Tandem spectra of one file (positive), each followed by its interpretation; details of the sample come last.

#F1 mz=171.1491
(55.055 17)
(72.045 245) [C3H6NO+ loss of C6H13N]
(83.086 70) [C6H11+ loss of C3H8N2O]
(89.071 467) [C3H9N2O+ loss of C6H10]
(111.044 17)
(111.081 15)
(130.008 16)
(148.018 34)
(153.091 17)
(171.149 999) [C9H19N2O+ precursor]
-> C9H19N2O+; most likely C9H18N2O as [M+H]+. No structure assigned. Confidence 0.92. Eluted at 320 s.
Ranked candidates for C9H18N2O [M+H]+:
- 3-Cyclohexyl-1,1-dimethylurea, CN(C)C(=O)NC1CCCCC1 (0.32)
- something else (0.68)

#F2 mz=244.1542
(99.045 52) [C5H7O2+]
(145.101 62) [C11H13+ loss of CH9NO4]
(155.086 54) [C12H11+ loss of H11NO4]
(173.096 148) [C12H13O+ loss of H9NO3]
(191.107 679) [C12H15O2+ loss of 2 H2O + NH3]
(209.117 316) [C12H17O3+ loss of H2O + NH3]
(212.038 95)
(220.936 93)
(227.128 999) [C12H19O4+ loss of NH3]
(244.155 51) [C12H22NO4+ precursor]
-> Ion formula C12H22NO4+; adduct and structure open. Confidence 1.00. Eluted at 321 s.

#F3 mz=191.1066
(105.963 253)
(119.086 73) [C9H11+ loss of C3H4O2]
(131.086 200) [C10H11+ loss of C2H4O2]
(145.101 272) [C11H13+ loss of CH2O2]
(149.096 90) [C10H13O+ loss of C2H2O]
(155.085 162) [C12H11+ loss of 2 H2O]
(163.075 105) [C10H11O2+ loss of C2H4]
(163.112 139) [C11H15O+ loss of CO]
(173.096 359) [C12H13O+ loss of H2O]
(191.107 999) [C12H15O2+ precursor]
-> Ion formula C12H15O2+; adduct and structure open. Confidence 1.00. May be an in-source fragment of F2. Eluted at 321 s.

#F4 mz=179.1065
(91.055 108) [C7H7+ loss of C4H8O2]
(105.070 220) [C8H9+ loss of C3H6O2]
(119.086 195) [C9H11+ loss of C2H4O2]
(128.951 125)
(133.101 954) [C10H13+ loss of CH2O2]
(137.096 117) [C9H13O+ loss of C2H2O]
(146.961 148)
(151.112 548) [C10H15O+ loss of CO]
(161.096 305) [C11H13O+ loss of H2O]
(179.107 999) [C11H15O2+ precursor]
-> Ion formula C11H15O2+; adduct and structure open. Confidence 1.00. Eluted at 322 s.

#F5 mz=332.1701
(107.049 193) [C7H7O+]
(111.044 62) [C6H7O2+]
(135.044 97) [C8H7O2+]
(153.055 308) [C8H9O3+]
(167.070 999) [C9H11O3+]
(191.070 88)
(233.081 51) [C13H13O4+ loss of C2H13NO3]
(251.091 63) [C13H15O5+ loss of C2H11NO2]
(265.107 460) [C14H17O5+ loss of CH9NO2]
(297.133 122) [C15H21O6+ loss of H2O + NH3]
-> C15H26NO7+; most likely C15H22O7 as [M+NH4]+. No structure assigned. Confidence 0.99. Eluted at 323 s.

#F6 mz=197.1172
(119.086 244) [C9H11+ loss of C2H6O3]
(123.081 456) [C8H11O+ loss of C3H6O2]
(133.101 320) [C10H13+ loss of CH2O2 + H2O]
(137.060 301) [C8H9O2+ loss of C3H8O]
(137.096 648) [C9H13O+ loss of C2H4O2]
(139.075 296) [C8H11O2+ loss of C3H6O]
(151.112 274) [C10H15O+ loss of CH2O2]
(165.091 544) [C10H13O2+ loss of CH4O]
(179.107 859) [C11H15O2+ loss of H2O]
(197.117 999) [C11H17O3+ precursor]
-> Ion formula C11H17O3+; adduct and structure open. Confidence 1.00. Eluted at 324 s.

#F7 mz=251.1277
(163.075 174) [C10H11O2+ loss of C4H8O2]
(177.091 169) [C11H13O2+ loss of C3H6O2]
(191.070 260) [C11H11O3+ loss of C3H8O]
(191.107 349) [C12H15O2+ loss of C2H4O2]
(205.086 159) [C12H13O3+ loss of C2H6O]
(205.122 246) [C13H17O2+ loss of CH2O2]
(216.778 211)
(219.102 173) [C13H15O3+ loss of CH4O]
(233.117 329) [C14H17O3+ loss of H2O]
(251.127 999) [C14H19O4+ precursor]
-> Ion formula C14H19O4+; adduct and structure open. Confidence 1.00. Eluted at 325 s.

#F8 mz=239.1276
(107.050 788) [C7H7O+]
(109.065 608) [C7H9O+]
(161.096 179) [C11H13O+ loss of C2H6O3]
(165.091 809) [C10H13O2+ loss of C3H6O2]
(167.070 999) [C9H11O3+ loss of C4H8O]
(179.070 170) [C10H11O3+ loss of C3H8O]
(179.107 281) [C11H15O2+ loss of C2H4O2]
(193.122 173) [C12H17O2+ loss of CH2O2]
(221.117 290) [C13H17O3+ loss of H2O]
(239.128 358) [C13H19O4+ precursor]
-> Ion formula C13H19O4+; adduct and structure open. Confidence 1.00. Eluted at 325 s.

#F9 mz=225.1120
(97.029 101) [C5H5O2+]
(119.086 85) [C9H11+]
(123.081 107) [C8H11O+]
(153.055 165) [C8H9O3+ loss of C4H8O]
(161.096 91) [C11H13O+ loss of CH2O2 + H2O]
(165.091 655) [C10H13O2+ loss of C2H4O2]
(179.107 205) [C11H15O2+ loss of CH2O2]
(193.086 168) [C11H13O3+ loss of CH4O]
(207.102 241) [C12H15O3+ loss of H2O]
(225.112 999) [C12H17O4+ precursor]
-> Ion formula C12H17O4+; adduct and structure open. Confidence 1.00. Eluted at 327 s.

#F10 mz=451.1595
(327.122 240)
(355.117 255)
(373.128 262)
(387.144 230) [C21H23O7+ loss of CH2O2 + H2O]
(391.140 181) [C20H23O8+ loss of C2H4O2]
(415.140 217) [C22H23O8+ loss of 2 H2O]
(415.176 182)
(419.139 236)
(433.150 339) [C22H25O9+ loss of H2O]
(451.159 999) [C22H27O10+ precursor]
-> Ion formula C22H27O10+; adduct and structure open. Confidence 0.98. Eluted at 327 s.

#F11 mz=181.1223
(107.086 166) [C8H11+ loss of C3H6O2]
(109.065 999) [C7H9O+ loss of C4H8O]
(116.972 173)
(121.065 132) [C8H9O+ loss of C3H8O]
(121.101 430) [C9H13+ loss of C2H4O2]
(123.081 343) [C8H11O+ loss of C3H6O]
(135.117 149) [C10H15+ loss of CH2O2]
(139.988 155)
(163.112 351) [C11H15O+ loss of H2O]
(181.122 566) [C11H17O2+ precursor]
-> Ion formula C11H17O2+; adduct and structure open. Confidence 1.00. Eluted at 328 s.

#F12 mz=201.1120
(81.070 51) [C6H9+]
(95.086 96) [C7H11+]
(105.070 129) [C8H9+ loss of C2H8O4]
(123.081 645) [C8H11O+ loss of C2H6O3]
(133.065 56) [C9H9O+ loss of CH8O3]
(141.091 43) [C8H13O2+ loss of C2H4O2]
(151.075 999) [C9H11O2+ loss of CH6O2]
(169.086 41) [C9H13O3+ loss of CH4O]
(183.102 105) [C10H15O3+ loss of H2O]
(187.096 32)
-> Ion formula C10H17O4+; adduct and structure open. Confidence 1.00. Eluted at 328 s.

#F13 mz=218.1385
(95.086 37)
(105.070 55) [C8H9+]
(123.081 317) [C8H11O+ loss of C2H9NO3]
(133.065 29)
(141.091 43) [C8H13O2+ loss of C2H7NO2]
(151.075 999) [C9H11O2+ loss of CH9NO2]
(169.086 63) [C9H13O3+ loss of CH7NO]
(183.102 440) [C10H15O3+ loss of H2O + NH3]
(187.096 76) [C9H15O4+ loss of CH5N]
(201.112 260) [C10H17O4+ loss of NH3]
-> Ion formula C10H20NO4+; adduct and structure open. Confidence 1.00. Eluted at 328 s.

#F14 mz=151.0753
(67.055 21)
(79.055 41) [C6H7+ loss of C3H4O2]
(81.070 25)
(93.070 13)
(95.086 96) [C7H11+ loss of C2O2]
(105.070 281) [C8H9+ loss of CH2O2]
(107.086 22)
(123.081 999) [C8H11O+ loss of CO]
(133.065 52) [C9H9O+ loss of H2O]
(151.075 167) [C9H11O2+ precursor]
-> Ion formula C9H11O2+; adduct and structure open. Confidence 1.00. Eluted at 328 s.

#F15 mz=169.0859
(79.055 85) [C6H7+ loss of C3H6O3]
(81.070 90) [C6H9+ loss of C3H4O3]
(95.086 385) [C7H11+ loss of C2H2O3]
(105.070 112) [C8H9+ loss of CH2O2 + H2O]
(109.065 121) [C7H9O+ loss of C2H4O2]
(123.081 999) [C8H11O+ loss of CH2O2]
(137.060 49) [C8H9O2+ loss of CH4O]
(141.091 39)
(151.075 371) [C9H11O2+ loss of H2O]
(169.086 236) [C9H13O3+ precursor]
-> Ion formula C9H13O3+; adduct and structure open. Confidence 1.00. Eluted at 329 s.
Ranked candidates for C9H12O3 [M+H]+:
- 3-methyl-2-(3-oxobutyl)-2H-furan-5-one, CC(=O)CCC1OC(=O)C=C1C (0.04)
- Epoxyoxophorone, CC1(C)CC(=O)C2OC2(C)C1=O (0.04)
- 2-(3-oxobutyl)cyclopentane-1,3-dione, CC(=O)CCC1C(=O)CCC1=O (0.03)
- CC(=O)CCC1=C(C)COC1=O (in silico) (0.03)
- something else (0.86)

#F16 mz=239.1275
(109.065 96) [C7H9O+]
(161.096 116) [C11H13O+ loss of C2H6O3]
(165.091 65) [C10H13O2+ loss of C3H6O2]
(179.070 87) [C10H11O3+ loss of C3H8O]
(179.107 796) [C11H15O2+ loss of C2H4O2]
(193.122 68) [C12H17O2+ loss of CH2O2]
(203.107 69) [C13H15O2+ loss of 2 H2O]
(207.102 999) [C12H15O3+ loss of CH4O]
(221.117 221) [C13H17O3+ loss of H2O]
(239.128 222) [C13H19O4+ precursor]
-> Level 3: related to the [M+H]+ ion of Methyl jasmonate, CCC=CCC1C(=O)CCC1CC(=O)OC, with +O -H2 (+13.9793 Da). Likely C13H18O4, observed as [M+H]+. The link is tentative. Eluted at 332 s.

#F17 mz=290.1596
(149.060 199) [C9H9O2+]
(163.075 39)
(167.070 121)
(181.086 179) [C10H13O3+]
(191.070 64) [C11H11O3+ loss of C2H13NO3]
(205.086 29)
(209.081 179) [C11H13O4+ loss of C2H11NO2]
(223.096 999) [C12H15O4+ loss of CH9NO2]
(241.107 53) [C12H17O5+ loss of CH7NO]
(255.123 103) [C13H19O5+ loss of H2O + NH3]
-> C13H24NO6+; most likely C13H20O6 as [M+NH4]+. No structure assigned. Confidence 0.99. Eluted at 333 s.

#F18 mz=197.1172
(73.065 205) [C4H9O+]
(109.065 155) [C7H9O+ loss of C4H8O2]
(123.081 999) [C8H11O+ loss of C3H6O2]
(133.101 145) [C10H13+ loss of CH2O2 + H2O]
(137.060 626) [C8H9O2+ loss of C3H8O]
(137.096 269) [C9H13O+ loss of C2H4O2]
(165.091 170) [C10H13O2+ loss of CH4O]
(169.050 251)
(179.107 486) [C11H15O2+ loss of H2O]
(197.117 647) [C11H17O3+ precursor]
-> Ion formula C11H17O3+; adduct and structure open. Confidence 1.00. Eluted at 334 s.

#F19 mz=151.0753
(67.055 24) [C5H7+ loss of C4H4O2]
(79.055 48) [C6H7+ loss of C3H4O2]
(81.070 89) [C6H9+ loss of C3H2O2]
(95.086 238) [C7H11+ loss of C2O2]
(105.070 280) [C8H9+ loss of CH2O2]
(107.086 72) [C8H11+ loss of CO2]
(109.065 162) [C7H9O+ loss of C2H2O]
(123.081 460) [C8H11O+ loss of CO]
(133.065 385) [C9H9O+ loss of H2O]
(151.075 999) [C9H11O2+ precursor]
-> Ion formula C9H11O2+; adduct and structure open. Confidence 1.00. Eluted at 335 s.

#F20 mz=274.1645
(79.055 39)
(107.086 46) [C8H11+]
(119.086 93) [C9H11+]
(161.096 209) [C11H13O+]
(179.107 999) [C11H15O2+ loss of C2H9NO3]
(189.091 82) [C12H13O2+ loss of CH11NO3]
(207.102 279) [C12H15O3+ loss of CH9NO2]
(225.112 420) [C12H17O4+ loss of CH7NO]
(243.123 540) [C12H19O5+ loss of CH5N]
(257.138 265) [C13H21O5+ loss of NH3]
-> Ion formula C13H24NO5+; adduct and structure open. Confidence 1.00. Eluted at 337 s.

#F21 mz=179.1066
(91.055 240) [C7H7+ loss of C4H8O2]
(95.086 241) [C7H11+ loss of C4H4O2]
(105.070 268) [C8H9+ loss of C3H6O2]
(119.086 910) [C9H11+ loss of C2H4O2]
(128.951 320)
(133.101 495) [C10H13+ loss of CH2O2]
(137.096 301) [C9H13O+ loss of C2H2O]
(146.961 283)
(161.096 457) [C11H13O+ loss of H2O]
(179.107 999) [C11H15O2+ precursor]
-> Ion formula C11H15O2+; adduct and structure open. Confidence 1.00. May be an in-source fragment of F18. Eluted at 337 s.

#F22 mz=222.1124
(105.070 804) [C8H9+]
(122.097 108) [C8H12N+]
(148.076 999) [C9H10NO+ loss of C3H6O2]
(162.091 26)
(162.099 19)
(190.086 79) [C11H12NO2+ loss of CH4O]
(204.102 35)
(208.097 165) [C11H14NO3+ loss of CH2]
(216.785 67)
(222.112 699) [C12H16NO3+ precursor]
-> C12H16NO3+; most likely C12H15NO3 as [M+H]+. No structure assigned. Class: Fatty Acyls. Confidence 1.00. Eluted at 338 s.
Ranked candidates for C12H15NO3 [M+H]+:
- methyl 3-oxo-3-(2-phenylethylamino)propanoate, COC(=O)CC(=O)NCCc1ccccc1 (0.18)
- O=C(O)CCC(=O)NCCc1ccccc1 (0.04)
- something else (0.78)

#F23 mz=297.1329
(177.091 354) [C11H13O2+]
(191.107 468) [C12H15O2+]
(205.086 349) [C12H13O3+ loss of C3H8O3]
(219.102 535) [C13H15O3+ loss of C2H6O3]
(233.117 452) [C14H17O3+ loss of CH2O2 + H2O]
(237.112 490) [C13H17O4+ loss of C2H4O2]
(251.128 432) [C14H19O4+ loss of CH2O2]
(265.107 457) [C14H17O5+ loss of CH4O]
(279.123 589) [C15H19O5+ loss of H2O]
(297.132 999) [C15H21O6+ precursor]
-> Ion formula C15H21O6+; adduct and structure open. Confidence 0.99. Eluted at 338 s.

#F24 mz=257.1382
(123.081 774) [C8H11O+]
(161.096 470) [C11H13O+ loss of C2H8O4]
(179.107 999) [C11H15O2+ loss of C2H6O3]
(181.086 368) [C10H13O3+ loss of C3H8O2]
(207.102 557) [C12H15O3+ loss of CH6O2]
(215.089 369)
(221.117 362) [C13H17O3+ loss of 2 H2O]
(225.112 323) [C12H17O4+ loss of CH4O]
(239.128 466) [C13H19O4+ loss of H2O]
(257.138 359) [C13H21O5+ precursor]
-> Ion formula C13H21O5+; adduct and structure open. Confidence 1.00. Eluted at 338 s.

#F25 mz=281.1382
(175.075 175) [C11H11O2+]
(203.107 440) [C13H15O2+ loss of C2H6O3]
(217.122 208) [C14H17O2+ loss of CH2O2 + H2O]
(221.081 287) [C12H13O4+ loss of C3H8O]
(221.117 382) [C13H17O3+ loss of C2H4O2]
(235.097 173) [C13H15O4+ loss of C2H6O]
(235.133 317) [C14H19O3+ loss of CH2O2]
(249.112 211) [C14H17O4+ loss of CH4O]
(263.128 476) [C15H19O4+ loss of H2O]
(281.137 999) [C15H21O5+ precursor]
-> Ion formula C15H21O5+; adduct and structure open. Confidence 1.00. Eluted at 339 s.

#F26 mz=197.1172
(119.086 283) [C9H11+ loss of C2H6O3]
(123.081 734) [C8H11O+ loss of C3H6O2]
(133.101 245) [C10H13+ loss of CH2O2 + H2O]
(137.096 651) [C9H13O+ loss of C2H4O2]
(147.080 296) [C10H11O+ loss of CH6O2]
(151.112 345) [C10H15O+ loss of CH2O2]
(161.096 234) [C11H13O+ loss of 2 H2O]
(165.091 931) [C10H13O2+ loss of CH4O]
(179.107 999) [C11H15O2+ loss of H2O]
(197.117 770) [C11H17O3+ precursor]
-> Ion formula C11H17O3+; adduct and structure open. Confidence 1.00. Eluted at 341 s.

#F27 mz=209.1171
(111.044 999) [C6H7O2+ loss of C6H10O]
(121.065 185) [C8H9O+ loss of C4H8O2]
(121.101 361) [C9H13+ loss of C3H4O3]
(135.081 165) [C9H11O+ loss of C3H6O2]
(149.060 271) [C9H9O2+ loss of C3H8O]
(149.096 520) [C10H13O+ loss of C2H4O2]
(163.112 246) [C11H15O+ loss of CH2O2]
(167.107 204) [C10H15O2+ loss of C2H2O]
(191.107 286) [C12H15O2+ loss of H2O]
(209.117 540) [C12H17O3+ precursor]
-> Ion formula C12H17O3+; adduct and structure open. Confidence 1.00. Eluted at 341 s.

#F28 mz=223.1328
(121.065 257) [C8H9O+]
(123.081 288) [C8H11O+]
(135.081 416) [C9H11O+ loss of C4H8O2]
(149.060 409) [C9H9O2+ loss of C4H10O]
(163.075 441) [C10H11O2+ loss of C3H8O]
(163.112 601) [C11H15O+ loss of C2H4O2]
(177.091 328) [C11H13O2+ loss of C2H6O]
(191.034 309)
(205.122 387) [C13H17O2+ loss of H2O]
(223.133 999) [C13H19O3+ precursor]
-> Ion formula C13H19O3+; adduct and structure open. Confidence 1.00. Eluted at 342 s.

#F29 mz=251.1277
(145.101 194) [C11H13+]
(163.075 203) [C10H11O2+ loss of C4H8O2]
(167.107 239) [C10H15O2+ loss of C4H4O2]
(177.091 202) [C11H13O2+ loss of C3H6O2]
(191.070 320) [C11H11O3+ loss of C3H8O]
(191.107 450) [C12H15O2+ loss of C2H4O2]
(205.122 287) [C13H17O2+ loss of CH2O2]
(233.117 376) [C14H17O3+ loss of H2O]
(237.039 208)
(251.128 999) [C14H19O4+ precursor]
-> Ion formula C14H19O4+; adduct and structure open. Confidence 0.99. May be an in-source fragment of F23. Eluted at 342 s.

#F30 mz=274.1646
(111.044 54) [C6H7O2+]
(151.112 36)
(161.096 138) [C11H13O+]
(179.107 538) [C11H15O2+ loss of C2H9NO3]
(189.091 202) [C12H13O2+ loss of CH11NO3]
(197.117 67) [C11H17O3+ loss of C2H7NO2]
(207.102 456) [C12H15O3+ loss of CH9NO2]
(225.112 999) [C12H17O4+ loss of CH7NO]
(239.128 33)
(257.138 58) [C13H21O5+ loss of NH3]
-> Ion formula C13H24NO5+; adduct and structure open. Confidence 1.00. Eluted at 343 s.

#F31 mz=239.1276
(95.050 205) [C6H7O+]
(111.044 999) [C6H7O2+]
(111.081 280) [C7H11O+]
(161.096 253) [C11H13O+ loss of C2H6O3]
(179.070 202) [C10H11O3+ loss of C3H8O]
(179.107 372) [C11H15O2+ loss of C2H4O2]
(193.122 394) [C12H17O2+ loss of CH2O2]
(207.102 258) [C12H15O3+ loss of CH4O]
(221.117 393) [C13H17O3+ loss of H2O]
(239.128 555) [C13H19O4+ precursor]
-> Ion formula C13H19O4+; adduct and structure open. Confidence 1.00. Eluted at 343 s.

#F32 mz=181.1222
(93.070 151) [C7H9+ loss of C4H8O2]
(97.065 230) [C6H9O+ loss of C5H8O]
(105.070 186) [C8H9+ loss of C3H8O2]
(119.086 437) [C9H11+ loss of C2H6O2]
(121.101 999) [C9H13+ loss of C2H4O2]
(123.081 332) [C8H11O+ loss of C3H6O]
(139.112 128) [C9H15O+ loss of C2H2O]
(145.101 292) [C11H13+ loss of 2 H2O]
(163.112 439) [C11H15O+ loss of H2O]
(181.122 377) [C11H17O2+ precursor]
-> Ion formula C11H17O2+; adduct and structure open. Confidence 1.00. Eluted at 344 s.

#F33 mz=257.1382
(111.044 190) [C6H7O2+]
(161.096 381) [C11H13O+ loss of C2H8O4]
(165.091 195) [C10H13O2+ loss of C3H8O3]
(179.107 999) [C11H15O2+ loss of C2H6O3]
(189.091 338) [C12H13O2+ loss of CH8O3]
(197.081 161) [C10H13O4+ loss of C3H8O]
(197.117 300) [C11H17O3+ loss of C2H4O2]
(207.102 692) [C12H15O3+ loss of CH6O2]
(225.076 199)
(225.112 678) [C12H17O4+ loss of CH4O]
-> C13H21O5+; most likely C13H20O5 as [M+H]+. No structure assigned. Confidence 0.87. Eluted at 344 s.

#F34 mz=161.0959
(91.055 67) [C7H7+ loss of C4H6O]
(105.070 123) [C8H9+ loss of C3H4O]
(111.044 55)
(115.076 75)
(117.070 49) [C9H9+ loss of C2H4O]
(119.086 114) [C9H11+ loss of C2H2O]
(133.065 66) [C9H9O+ loss of C2H4]
(133.101 138) [C10H13+ loss of CO]
(143.086 63) [C11H11+ loss of H2O]
(161.096 999) [C11H13O+ precursor]
-> Ion formula C11H13O+; adduct and structure open. Possibly formed in the source. Confidence 1.00. Eluted at 344 s.

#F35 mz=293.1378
(101.060 533) [C5H9O2+]
(173.096 206) [C12H13O+]
(187.112 193) [C13H15O+]
(215.107 248) [C14H15O2+ loss of C2H6O3]
(229.122 157) [C15H17O2+ loss of CH2O2 + H2O]
(233.081 193) [C13H13O4+ loss of C3H8O]
(233.117 308) [C14H17O3+ loss of C2H4O2]
(247.133 270) [C15H19O3+ loss of CH2O2]
(275.127 318)
(293.137 999) [C16H21O5+ precursor]
-> Ion formula C16H21O5+; adduct and structure open. Confidence 0.99. Eluted at 348 s.

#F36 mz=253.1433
(123.081 203) [C8H11O+]
(175.112 374) [C12H15O+ loss of C2H6O3]
(193.086 317) [C11H13O3+ loss of C3H8O]
(193.122 331) [C12H17O2+ loss of C2H4O2]
(207.102 187) [C12H15O3+ loss of C2H6O]
(207.138 543) [C13H19O2+ loss of CH2O2]
(217.122 298) [C14H17O2+ loss of 2 H2O]
(221.117 195) [C13H17O3+ loss of CH4O]
(235.133 869) [C14H19O3+ loss of H2O]
(253.143 999) [C14H21O4+ precursor]
-> Ion formula C14H21O4+; adduct and structure open. Confidence 1.00. Eluted at 349 s.

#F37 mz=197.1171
(105.070 248) [C8H9+ loss of C3H8O3]
(119.086 364) [C9H11+ loss of C2H6O3]
(123.081 331) [C8H11O+ loss of C3H6O2]
(137.060 679) [C8H9O2+ loss of C3H8O]
(137.096 963) [C9H13O+ loss of C2H4O2]
(147.080 218) [C10H11O+ loss of CH6O2]
(165.055 231)
(165.091 464) [C10H13O2+ loss of CH4O]
(179.107 488) [C11H15O2+ loss of H2O]
(197.117 999) [C11H17O3+ precursor]
-> C11H17O3+; most likely C11H16O3 as [M+H]+. No structure assigned. Confidence 0.74. Eluted at 350 s.
Ranked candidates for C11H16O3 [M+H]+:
- Loliolide, CC1(C)CC(O)CC2(C)OC(=O)C=C12 (0.28)
- something else (0.72)

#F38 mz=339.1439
(201.091 345) [C13H13O2+]
(233.117 392) [C14H17O3+]
(247.097 369) [C14H15O4+ loss of C3H8O3]
(261.112 550) [C15H17O4+ loss of C2H6O3]
(275.127 330)
(279.122 473) [C15H19O5+ loss of C2H4O2]
(293.138 426)
(307.115 326)
(321.132 487)
(339.143 999) [C17H23O7+ precursor]
-> C17H23O7+; most likely C17H22O7 as [M+H]+. No structure assigned. Confidence 0.96. Eluted at 350 s.

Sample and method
Organism listed for the study: Synechococcus and Environmental
Mass spectrometer: Q-Exactive HF
Preparation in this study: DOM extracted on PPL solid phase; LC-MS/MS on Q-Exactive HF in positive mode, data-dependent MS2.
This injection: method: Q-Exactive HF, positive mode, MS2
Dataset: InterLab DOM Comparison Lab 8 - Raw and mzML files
